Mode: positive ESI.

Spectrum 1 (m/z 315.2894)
79.0549 / 29 = C6H7+ | 81.0699 / 21 = C6H9+
93.0639 / 16 | 95.0849 / 100 = C7H11+
97.1009 / 19 = C7H13+ | 109.1013 / 36 = C8H13+
111.1159 / 32 = C8H15+ | 121.1006 / 37 = C9H13+
135.1148 / 29 | 136.1216 / 18
149.1306 / 25 | 261.2569 / 61 = C19H33+ (loss of 3 H2O)
279.2645 / 18 | 298.2964 / 20
ID: Composition C19H39O3+; not identified further. tR 5.5 min.

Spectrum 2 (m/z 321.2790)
79.0535 / 4 = C6H7+ | 81.0701 / 11 = C6H9+
87.0438 / 8 = C4H7O2+ | 93.0704 / 5 = C7H9+
95.0853 / 12 = C7H11+ | 107.0854 / 4 = C8H11+
109.1011 / 5 = C8H13+ | 113.0595 / 7 = C6H9O2+
121.1000 / 5 = C9H13+ | 123.1168 / 4 = C9H15+
133.1018 / 4 = C10H13+ | 135.1170 / 4 = C10H15+
303.2690 / 5 | 321.2792 / 100 = C21H37O2+ (precursor)
ID: Composition C21H37O2+; not identified further. tR 5.8 min.

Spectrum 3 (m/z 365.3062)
81.0705 / 44 = C6H9+ | 93.0685 / 17
95.0853 / 69 = C7H11+ | 109.1011 / 29 = C8H13+
121.1016 / 27 = C9H13+ | 123.1172 / 18 = C9H15+
149.1334 / 26 | 175.1471 / 20 = C13H19+
189.1642 / 20 = C14H21+ | 205.1944 / 29 = C15H25+
287.2726 / 62 = C21H35+ (loss of C2H6O3) | 305.2838 / 100 = C21H37O+ (loss of C2H4O2)
306.2928 / 32 | 365.3054 / 23 = C23H41O3+ (precursor)
ID: Composition C23H41O3+; not identified further. tR 6.4 min.

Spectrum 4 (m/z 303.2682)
81.0334 / 38 = C5H5O+ | 81.0698 / 8 = C6H9+
91.0553 / 11 | 93.0696 / 9 = C7H9+
95.0510 / 8 | 95.0856 / 14 = C7H11+
97.1009 / 11 = C7H13+ | 121.0984 / 10
131.0850 / 8 = C10H11+ | 133.0991 / 9
135.1161 / 13 = C10H15+ | 173.1341 / 12
285.2569 / 20 = C21H33+ (loss of H2O) | 303.2689 / 100 = C21H35O+ (precursor)
ID: Composition C21H35O+; not identified further. tR 6.5 min.
Structure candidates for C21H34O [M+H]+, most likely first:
- pregnan-21-al, CC12CCC3C(CCC4CCCCC43C)C1CCC2CC=O 0.11
- CCC1CCC2C3CCC4CCCC(=O)C4(C)C3CCC12C 0.06
- CC1CC2CCC3C4CCC(=O)C4(C)CCC3C2(C)CC1C 0.04
- CCC1CCC2C3CCC4CC(=O)CCC4(C)C3CCC12C 0.04
- other 0.75
